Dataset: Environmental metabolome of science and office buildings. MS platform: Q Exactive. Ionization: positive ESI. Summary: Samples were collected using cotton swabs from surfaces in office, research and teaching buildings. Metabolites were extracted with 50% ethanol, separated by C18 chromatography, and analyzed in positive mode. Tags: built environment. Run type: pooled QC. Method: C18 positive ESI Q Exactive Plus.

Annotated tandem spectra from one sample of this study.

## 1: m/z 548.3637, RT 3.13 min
87.0440 94 C4H7O2+
89.0596 999 C4H9O2+
90.0629 22
103.0388 35
107.0701 27
131.0702 45 C6H11O3+
133.0858 815 C6H13O3+
134.0892 25
175.0962 25
177.1119 337 C8H17O4+
221.1382 67 C10H21O5+
283.1745 36
415.2518 21
459.2794 30
503.3056 290 C22H47O12+ loss of C2H7N
504.3085 35
548.3636 228 C24H54NO12+ (precursor)
Annotation: C24H54NO12+; most likely C24H50O12 as [M+NH4]+. No structure assigned. (p = 0.94).
Possible structures for C24H50O12 [M+NH4]+ (probability): CCOCCOCCOCCOCCOCCOCCOCCOCCOCCOCCOCCO (in silico) (0.13); not listed (0.87)

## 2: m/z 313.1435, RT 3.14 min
81.0334 55 C5H5O+
91.0541 999 C7H7+
95.0490 53 C6H7O+
101.0596 70 C5H9O2+
107.0854 68 C8H11+
109.0647 101 C7H9O+
125.0596 90 C7H9O2+ loss of C12H12O2
149.0231 397 C8H5O3+ loss of C11H16O
151.0388 796 C8H7O3+ loss of C11H14O
167.1064 240 C10H15O2+ loss of C9H6O2
169.0495 63 C8H9O4+ loss of C11H12
185.1171 135
189.1272 67 C13H17O+ loss of C6H4O3
209.1169 240 C12H17O3+ loss of C7H4O
211.0751 120 C14H11O2+ loss of C5H10O2
217.1217 63 C14H17O2+ loss of C5H4O2
235.1323 198
237.0906 91 C16H13O2+ loss of C3H8O2
253.1430 410
277.1207 77
295.0812 53
295.1632 94
Annotation: The ion is C19H21O4+. Likely class: Benzene and substituted derivatives. (p = 1.00)

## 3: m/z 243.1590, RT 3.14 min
55.0545 44 C4H7+ loss of C9H16O4
59.0493 999 C3H7O+ loss of C10H16O3
71.0491 190 C4H7O+ loss of C9H16O3
81.0698 64 C6H9+ loss of C7H14O4
85.0647 117 C5H9O+ loss of C8H14O3
95.0854 48 C7H11+ loss of C6H12O4
97.1011 82 C7H13+ loss of C6H10O4
99.0439 103 C5H7O2+ loss of C8H16O2
101.0596 52 C5H9O2+ loss of C8H14O2
107.0854 182 C8H11+ loss of C5H12O4
109.0647 57 C7H9O+ loss of C6H14O3
119.0854 41 C9H11+ loss of C4H12O4
123.0803 72 C8H11O+ loss of C5H12O3
125.0959 257 C8H13O+ loss of C5H10O3
137.0960 64 C9H13O+ loss of C4H10O3
143.1065 203 C8H15O2+ loss of C5H8O2
149.0959 48 C10H13O+ loss of C3H10O3
161.0958 41 C11H13O+ loss of C2H10O3
179.1064 61 C11H15O2+ loss of C2H8O2
183.1015 123 C10H15O3+ loss of C3H8O
207.1014 136
207.1374 78 C13H19O2+ loss of 2 H2O
Annotation: The ion is C13H23O4+. (p = 0.96)

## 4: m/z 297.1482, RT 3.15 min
59.0494 87 C3H7O+
81.0698 70 C6H9+
99.0804 110 C6H11O+ loss of C13H10O2
109.0646 52 C7H9O+ loss of C12H12O2
133.0647 75 C9H9O+ loss of C10H12O2
199.0753 101 C13H11O2+ loss of C6H10O
209.0960 51 C15H13O+ loss of C4H8O2
211.0751 389 C14H11O2+ loss of C5H10O
219.0807 67 C16H11O+ loss of C3H10O2
221.0961 66 C16H13O+ loss of C3H8O2
223.0754 272 C15H11O2+ loss of C4H10O
223.1108 173 C16H15O+ loss of C3H6O2
225.0908 105 C15H13O2+ loss of C4H8O
233.0963 77 C17H13O+ loss of C2H8O2
237.0907 809 C16H13O2+ loss of C3H8O
238.0954 111
250.0986 52
251.1062 125 C17H15O2+ loss of C2H6O
251.1428 113 C18H19O+ loss of CH2O2
261.1270 410 C19H17O+ loss of 2 H2O
279.1375 999 C19H19O2+ loss of H2O
280.1408 95
Annotation: The ion is C19H21O3+. (p = 1.00)

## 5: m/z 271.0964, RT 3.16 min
91.0541 67 C7H7+ loss of C9H8O4
99.0439 64 C5H7O2+ loss of C11H8O2
119.0490 99 C8H7O+ loss of C8H8O3
121.0646 64 C8H9O+ loss of C8H6O3
123.0439 108 C7H7O2+ loss of C9H8O2
125.0596 57 C7H9O2+ loss of C9H6O2
137.0595 63 C8H9O2+ loss of C8H6O2
153.0696 68 C12H9+ loss of C4H6O4
155.0853 75 C12H11+ loss of C4H4O4
165.0697 274 C13H9+ loss of C3H6O4
183.0802 352 C13H11O+ loss of C3H4O3
189.0907 73 C12H13O2+ loss of C4H2O2
193.0641 118 C14H9O+ loss of C2H6O3
207.1012 114
211.0751 380 C14H11O2+ loss of C2H4O2
217.0859 109 C13H13O3+ loss of C3H2O
217.1208 65
221.0593 128 C15H9O2+ loss of CH6O2
235.0958 183
239.0698 79 C15H11O3+ loss of CH4O
253.1065 136
271.0957 999 C16H15O4+ (precursor)
Annotation: The ion is C16H15O4+. (p = 1.00)
